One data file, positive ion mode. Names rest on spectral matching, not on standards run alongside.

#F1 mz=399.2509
Dominant (above 50% of base peak): m/z 199.0730 [C6H16O5P+]
Intermediate (15-50%): m/z 83.0857 [C6H11+] 98.9842 [H4O4P+] 101.0961 [C6H13O+ (piece *CCOCCCC)] 143.0104 [C2H8O5P+] 299.1619 [C12H28O6P+ (piece *OP(=O)(OCCOCCCC)OCCOCCCC)]
Minor (below 15%): m/z 124.9999 [C2H6O4P+] 225.0887 [C8H18O5P+] 243.0994 [C8H20O6P+] 399.2508 [C18H40O7P+ precursor]
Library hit: Tri(butoxyethyl)phosphate; C18H39O7P; [M+H]+; CCCCOCCOP(=O)(OCCOCCCC)OCCOCCCC. Observed at 630 s.

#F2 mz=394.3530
Dominant (above 50% of base peak): m/z 89.0599 195.1229 [C8H19O5+]
Intermediate (15-50%): m/z 133.0860
Minor (below 15%): m/z 85.1014 107.0704 [C4H11O3+] 151.0967 [C6H15O4+] 177.1123
C21H48NO5+; most likely C21H44O5 as [M+NH4]+. No structure assigned. Estimated probability 0.98. Observed at 668 s.
Structure candidates for C21H44O5 [M+NH4]+, most likely first: 2-[2-[2-(2-tridecoxyethoxy)ethoxy]ethoxy]ethanol, CCCCCCCCCCCCCOCCOCCOCCOCCO: 0.13; 2-[2-[2-(2-tridecan-7-yloxyethoxy)ethoxy]ethoxy]ethanol, CCCCCCC(CCCCCC)OCCOCCOCCOCCO: 0.06; CCCCCCCCCCCC(C)OCCOCCOCCOCCO (in silico): 0.04; something else: 0.77

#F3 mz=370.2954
Dominant (above 50% of base peak): m/z 121.0649 [C8H9O+] 126.0915 165.0912 [C10H13O2+] 227.1280 [C12H19O4+]
Intermediate (15-50%): m/z 85.1014 [C6H13+] 89.0599 98.0966 133.0859
Minor (below 15%): m/z 81.0703 [C6H9+] 93.0701 [C7H9+] 95.0856 [C7H11+] 103.0754 [C5H11O2+] 107.0857 [C8H11+] 109.1013 [C8H13+] 119.0858 121.1015 [C9H13+] 127.0754 [C7H11O2+] 135.1169 139.0755 [C8H11O2+] 147.0806 [C10H11O+] 191.1433 [C13H19O+] 209.1174 253.1808 [C15H25O3+] 303.2321 [C20H31O2+ (CH9NO2 lost)] 325.3297 335.2944 352.2673 353.2693
Ion formula C21H40NO4+; adduct and structure open. Estimated probability 1.00. Observed at 650 s.

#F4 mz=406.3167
Dominant (above 50% of base peak): m/z 185.1174 [C10H17O3+]
Intermediate (15-50%): m/z 103.0755 [C5H11O2+] 313.2376 [C18H33O4+ (C3H11NO2 lost)]
Minor (below 15%): m/z 95.0857 [C7H11+] 111.1170 127.1119 [C8H15O+] 129.1276 [C8H17O+] 169.1225 [C10H17O2+] 245.1751 [C13H25O4+] 261.1701 [C13H25O5+] 263.1852 269.2113
C21H44NO6+; most likely C21H40O6 as [M+NH4]+. No structure assigned. Estimated probability 0.96. Observed at 655 s.

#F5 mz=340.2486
Dominant (above 50% of base peak): m/z 161.0963 [C11H13O+] 163.0756 [C10H11O2+]
Intermediate (15-50%): m/z 95.0856 [C7H11+] 101.0598 [C5H9O2+] 105.0337 [C7H5O+] 107.0855 [C8H11+] 109.1015 [C8H13+] 123.1170 [C9H15+] 125.0962 [C8H13O+] 161.0600 [C10H9O2+] 163.1331 [C8H19O3+] 223.0970 287.2011 [C19H27O2+ (2 H2O + NH3 lost)] 305.2111 [C19H29O3+ (H2O + NH3 lost)]
Minor (below 15%): m/z 81.0701 [C6H9+] 83.0857 [C6H11+] 89.0597 93.0699 [C7H9+] 107.0702 [C4H11O3+] 126.0912 133.1014 [C10H13+] 154.1226 [C9H16NO+] 179.1069 [C11H15O2+] 273.1844 [C18H25O2+ (CH9NO2 lost)] 277.2167 [C18H29O2+ (CH5NO2 lost)] 291.1951 [C18H27O3+ (CH7NO lost)] 305.2468 323.2223 [C19H31O4+ (NH3 lost)]
Ion formula C19H34NO4+; adduct and structure open. Estimated probability 0.99. Observed at 611 s.

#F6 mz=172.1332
Dominant (above 50% of base peak): m/z 109.1013 [C8H13+ (CH5NO2 lost)]
Intermediate (15-50%): m/z 155.1068 [C9H15O2+ (NH3 lost)]
Minor (below 15%): m/z 81.0701 [C6H9+ (C3H9NO2 lost)] 83.0859 85.0648 91.0543 93.0702 95.0857 [C7H11+ (C2H7NO2 lost)] 111.0807 [C7H11O+ (C2H7NO lost)] 119.0857 [C9H11+ (2 H2O + NH3 lost)] 137.0961 [C9H13O+ (H2O + NH3 lost)] 154.1228 [C9H16NO+ (H2O lost)] 172.1335 [C9H18NO2+ precursor]
Ion formula C9H18NO2+; adduct and structure open. Estimated probability 1.00. Observed at 608 s.

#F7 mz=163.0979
Dominant (above 50% of base peak): m/z 122.0714 [C6H8N3+ (C2H3N lost)] 163.0980 [C8H11N4+ precursor]
Intermediate (15-50%): m/z 81.0450 [C4H5N2+ (C4H6N2 lost)] 82.0528 123.0792 [C6H9N3+•] 136.0871 [C7H10N3+ (HCN lost)] 140.0819
Minor (below 15%): m/z 95.0605 [C5H7N2+ (C3H4N2 lost)] 97.0762 [C5H9N2+ (C3H2N2 lost)] 98.0714 110.0715 120.0559 121.0762 [C7H9N2+ (CH2N2 lost)] 146.0714
Ion formula C8H11N4+; adduct and structure open. Estimated probability 1.00. Observed at 670 s.

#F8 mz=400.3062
Dominant (above 50% of base peak): m/z 201.1486 [C11H21O3+] 229.1800 [C13H25O3+] 271.1542 [C14H23O5+] 311.2948 [C20H39O2+ (C2H3NO3 lost)]
Intermediate (15-50%): m/z 89.0598 121.0649 [C8H9O+] 133.0861 156.1021 [C8H14NO2+] 165.0912 [C10H13O2+] 320.2565
Minor (below 15%): m/z 81.0703 [C6H9+] 83.0857 [C6H11+] 85.1013 [C6H13+] 93.0703 [C7H9+] 95.0494 [C6H7O+] 95.0855 [C7H11+] 109.1010 [C8H13+] 127.1122 [C8H15O+] 135.1170 [C10H15+] 137.0969 [C9H13O+] 173.1178 [C9H17O3+] 199.0731 200.0777 209.1173 [C12H17O3+] 265.1800 277.2189 382.3501 383.2802 [C22H39O5+ (NH3 lost)]
Ion formula C22H42NO5+; adduct and structure open. Estimated probability 0.94. Observed at 634 s.

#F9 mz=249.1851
Dominant (above 50% of base peak): m/z 249.1843 [C16H25O2+ precursor]
Intermediate (15-50%): m/z 95.0857 [C7H11+] 107.0857 [C8H11+] 109.1014 [C8H13+] 119.0859 [C9H11+] 121.1013 [C9H13+] 122.0729 [C8H10O+•] 133.1013 [C10H13+] 189.1637 [C14H21+ (C2H4O2 lost)] 203.1788 [C15H23+ (CH2O2 lost)] 213.1647 [C16H21+ (2 H2O lost)] 231.1738 [C16H23O+ (H2O lost)]
Minor (below 15%): m/z 81.0702 [C6H9+] 93.0698 [C7H9+] 105.0699 [C8H9+] 135.1173 [C10H15+] 147.0806 [C10H11O+] 147.1168 [C11H15+] 161.0962 [C11H13O+ (C5H12O lost)] 161.1322 [C12H17+ (C4H8O2 lost)] 163.1481 [C12H19+ (C4H6O2 lost)] 171.1170 [C13H15+ (C3H10O2 lost)] 173.1328 [C13H17+ (C3H8O2 lost)] 175.1116 [C12H15O+ (C4H10O lost)] 175.1483 [C13H19+ (C3H6O2 lost)] 193.1229 [C12H17O2+ (C4H8 lost)] 217.1945 221.1325
Ion formula C16H25O2+; adduct and structure open. Estimated probability 1.00. Observed at 649 s.

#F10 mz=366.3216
Dominant (above 50% of base peak): m/z 89.0598 133.0860 195.1229 [C8H19O5+]
Intermediate (15-50%): m/z 85.1013 [C6H13+] 133.0285 349.2954 [C19H41O5+ (NH3 lost)] 366.3167
Minor (below 15%): m/z 83.0858 93.0701 95.0857 97.1014 99.1169 107.0704 [C4H11O3+] 109.1012 111.1169 [C8H15+] 113.0962 [C7H13O+] 151.0392 151.0966 [C6H15O4+] 159.1175 165.0912 177.1122 243.2322 299.2014 317.2114
C19H44NO5+; most likely C19H40O5 as [M+NH4]+. No structure assigned. Estimated probability 0.96. Observed at 645 s.
Structure candidates for C19H40O5 [M+NH4]+, most likely first: 2-[2-[2-(2-undecoxyethoxy)ethoxy]ethoxy]ethanol, CCCCCCCCCCCOCCOCCOCCOCCO: 0.49; something else: 0.51

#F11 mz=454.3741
Dominant (above 50% of base peak): m/z 89.0599 [C4H9O2+]
Intermediate (15-50%): m/z 85.1014 [C6H13+] 133.0860 [C6H13O3+] 156.1021 [C8H14NO2+] 229.2166 [C14H29O2+]
Minor (below 15%): m/z 83.0858 [C6H11+] 87.0442 [C4H7O2+] 95.0857 97.1015 99.1171 107.0859 109.1014 117.0911 128.0708 131.1069 [C7H15O2+] 137.0961 141.1640 147.1019 154.1228 177.1123 [C8H17O4+] 185.1906 212.1655 273.2426 283.1754 [C12H27O7+] 287.2576 354.2288 413.0923 437.3475 [C23H49O7+ (NH3 lost)]
Ion formula C23H52NO7+; adduct and structure open. Estimated probability 1.00. Observed at 638 s.

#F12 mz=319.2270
Dominant (above 50% of base peak): m/z 273.2214 [C19H29O+ (CH2O2 lost)] 319.2262 [C20H31O3+ precursor]
Intermediate (15-50%): m/z 167.1432 [C11H19O+] 203.1796 [C15H23+] 255.2108 [C19H27+ (CH2O2 + H2O lost)] 301.2164 [C20H29O2+ (H2O lost)]
Minor (below 15%): m/z 81.0713 95.0868 107.0856 [C8H11+] 109.1013 [C8H13+] 113.0961 [C7H13O+] 119.0857 [C9H11+] 121.1012 [C9H13+] 123.1168 133.1012 [C10H13+] 135.1168 145.1013 [C11H13+] 147.1169 [C11H15+] 149.1326 [C11H17+] 159.1170 [C12H15+] 161.1325 165.1275 173.1326 [C13H17+] 193.1225 [C12H17O2+] 199.1481 [C15H19+] 201.1639 [C15H21+] 213.1641 [C16H21+] 245.2267
Ion formula C20H31O3+; adduct and structure open. Estimated probability 1.00. Observed at 614 s.

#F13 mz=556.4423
Dominant (above 50% of base peak): m/z 115.1118 [C7H15O+] 173.1539 [C10H21O2+]
Intermediate (15-50%): m/z 89.0599 [C4H9O2+] 117.0910 [C6H13O2+] 133.0862 [C6H13O3+]
Minor (below 15%): m/z 81.0701 [C6H9+] 85.1015 [C6H13+] 87.0441 [C4H7O2+] 93.0698 [C7H9+] 95.0494 [C6H7O+] 95.0856 [C7H11+] 97.1013 [C7H13+] 101.0962 [C6H13O+] 103.0391 [C4H7O3+] 105.0702 107.0857 [C8H11+] 109.0651 [C7H9O+] 109.1016 [C8H13+] 115.0756 [C6H11O2+] 121.1015 [C9H13+] 163.1118 [C11H15O+] 175.1336 [C9H19O3+] 177.1121 [C8H17O4+] 199.1328 [C11H19O3+] 231.1962 [C13H27O3+] 233.1760 371.2250 539.4225
C28H62NO9+; most likely C28H58O9 as [M+NH4]+. No structure assigned. Estimated probability 0.98. Observed at 639 s.

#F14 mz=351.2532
Dominant (above 50% of base peak): m/z 251.1640 [C15H23O3+] 255.2112 [C19H27+ (C2H8O4 lost)] 273.2216 [C19H29O+ (C2H6O3 lost)] 319.2273 [C20H31O3+ (CH4O lost)]
Intermediate (15-50%): m/z 81.0700 [C6H9+] 93.0700 [C7H9+] 95.0857 [C7H11+] 105.0700 [C8H9+] 107.0856 [C8H11+] 109.1014 [C8H13+] 119.0855 [C9H11+] 121.1013 [C9H13+] 123.1172 [C9H15+] 133.1011 [C10H13+] 135.1168 [C10H15+] 145.1011 [C11H13+] 147.1169 [C11H15+] 149.1328 [C11H17+] 159.1170 [C12H15+] 161.1325 [C12H17+] 173.1323 [C13H17+] 193.1232 [C12H17O2+] 199.1484 203.1801 [C15H23+] 213.1649 245.2276 301.2169 [C20H29O2+ (CH6O2 lost)] 333.2394
C21H35O4+; most likely C21H34O4 as [M+H]+. No structure assigned. Class: Prenol lipids. Estimated probability 0.85. Observed at 615 s.

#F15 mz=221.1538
Dominant (above 50% of base peak): m/z 221.1539 [C14H21O2+ precursor]
Intermediate (15-50%): m/z 153.0910 [C9H13O2+ (C5H8 lost)] 165.0911 [C10H13O2+ (C4H8 lost)] 193.1589 [C13H21O+ (CO lost)]
Minor (below 15%): m/z 95.0496 [C6H7O+] 95.0856 [C7H11+] 107.0857 [C8H11+] 109.0649 [C7H9O+] 109.1012 [C8H13+] 119.0857 [C9H11+] 121.1013 [C9H13+] 123.0805 [C8H11O+ (C6H10O lost)] 133.1014 [C10H13+ (C4H8O2 lost)] 135.0805 [C9H11O+ (C5H10O lost)] 135.1171 [C10H15+ (C4H6O2 lost)] 137.0961 [C9H13O+ (C5H8O lost)] 137.1329 [C10H17+ (C4H4O2 lost)] 147.0806 [C10H11O+ (C4H10O lost)] 147.1170 [C11H15+ (C3H6O2 lost)] 161.0959 [C11H13O+ (C3H8O lost)] 161.1330 [C12H17+ (C2H4O2 lost)] 163.1125 [C11H15O+ (C3H6O lost)] 163.1479 [C12H19+ (C2H2O2 lost)] 175.1484 [C13H19+ (CH2O2 lost)] 179.1436 [C12H19O+ (C2H2O lost)] 185.1325 [C14H17+ (2 H2O lost)] 203.1434 [C14H19O+ (H2O lost)] 203.1804
Ion formula C14H21O2+; adduct and structure open. Estimated probability 1.00. Observed at 635 s.

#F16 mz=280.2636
Dominant (above 50% of base peak): m/z 81.0701 [C6H9+] 95.0856 [C7H11+] 109.1013 [C8H13+] 245.2267 [C18H29+ (H2O + NH3 lost)] 263.2372 [C18H31O+ (NH3 lost)] 280.2639 [C18H34NO+ precursor]
Intermediate (15-50%): m/z 83.0858 [C6H11+] 93.0700 [C7H9+] 97.1014 [C7H13+] 100.0757 [C5H10NO+] 107.0855 [C8H11+] 114.0914 [C6H12NO+] 119.0856 [C9H11+] 121.1013 [C9H13+] 123.1168 [C9H15+] 128.1072 [C7H14NO+] 133.1013 [C10H13+] 135.1167 [C10H15+] 137.1324 [C10H17+] 147.1167 [C11H15+] 149.1331 [C11H17+] 161.1329 165.1640 [C12H21+] 175.1484 179.1795 [C13H23+]
Minor (below 15%): m/z 105.0701 [C8H9+] 111.0806 [C7H11O+] 111.1171 [C8H15+]
Ion formula C18H34NO+; adduct and structure open. Estimated probability 0.99. Observed at 659 s.

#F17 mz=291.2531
Dominant (above 50% of base peak): m/z 89.0598
Intermediate (15-50%): m/z 85.1013 [C6H13+] 133.0860 151.0966 [C6H15O4+]
Minor (below 15%): m/z 83.0858 107.0703 [C4H11O3+]
Ion formula C16H35O4+; adduct and structure open. Estimated probability 1.00. Observed at 627 s.

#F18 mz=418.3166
Dominant (above 50% of base peak): m/z 201.1487 [C11H21O3+] 229.1801 [C13H25O3+]
Intermediate (15-50%): m/z 161.0808 [C7H13O4+]
Minor (below 15%): m/z 81.0702 83.0495 83.0858 85.0650 85.1017 [C6H13+] 95.0858 [C7H11+] 97.0648 97.1014 101.0597 109.1013 [C8H13+] 111.0442 [C6H7O2+] 115.0756 [C6H11O2+] 123.1170 125.0963 127.1119 [C8H15O+] 129.0549 [C6H9O3+] 135.1166 143.0703 [C7H11O3+] 145.1227 153.0909 163.0758 187.1326 215.1639 [C12H23O3+] 241.2153 369.2651
Ion formula C22H44NO6+; adduct and structure open. Estimated probability 0.98. Observed at 669 s.

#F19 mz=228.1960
Dominant (above 50% of base peak): m/z 95.0856 [C7H11+] 109.1013 [C8H13+] 175.1482 [C13H19+ (2 H2O + NH3 lost)]
Intermediate (15-50%): m/z 81.0701 [C6H9+] 83.0857 [C6H11+] 97.1013 [C7H13+] 119.0856 [C9H11+] 133.1012 [C10H13+ (C3H13NO2 lost)] 147.1169 [C11H15+ (C2H11NO2 lost)] 193.1588 [C13H21O+ (H2O + NH3 lost)] 228.1963 [C13H26NO2+ precursor]
Minor (below 15%): m/z 79.0545 [C6H7+] 85.0650 [C5H9O+] 91.0543 [C7H7+] 93.0700 [C7H9+] 97.0649 [C6H9O+] 105.0700 [C8H9+] 107.0856 [C8H11+] 111.0805 [C7H11O+] 111.1168 [C8H15+] 121.1012 [C9H13+] 123.0805 [C8H11O+] 123.1169 [C9H15+] 135.1169 [C10H15+ (C3H11NO2 lost)] 137.0962 149.1326 [C11H17+ (C2H9NO2 lost)] 151.1482 [C11H19+ (C2H7NO2 lost)] 211.1694 [C13H23O2+ (NH3 lost)]
Ion formula C13H26NO2+; adduct and structure open. Class: Fatty Acyls. Estimated probability 1.00. Observed at 619 s.

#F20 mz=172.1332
Dominant (above 50% of base peak): m/z 109.1013 [C8H13+ (CH5NO2 lost)]
Intermediate (15-50%): m/z 155.1068 [C9H15O2+ (NH3 lost)]
Minor (below 15%): m/z 81.0701 [C6H9+ (C3H9NO2 lost)] 83.0857 [C6H11+ (C3H7NO2 lost)] 85.0649 91.0543 93.0700 95.0856 [C7H11+ (C2H7NO2 lost)] 111.0805 [C7H11O+ (C2H7NO lost)] 119.0856 [C9H11+ (2 H2O + NH3 lost)] 137.0962 [C9H13O+ (H2O + NH3 lost)] 172.1334 [C9H18NO2+ precursor]
Ion formula C9H18NO2+; adduct and structure open. Estimated probability 1.00. Observed at 650 s.

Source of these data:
Source given for the study: environmental samples
Acquired on: Q Exactive
Setting: coral reef
Material: reef water dissolved organic matter
Title: Moorea2021 Diel PearlJam Recharge
MassIVE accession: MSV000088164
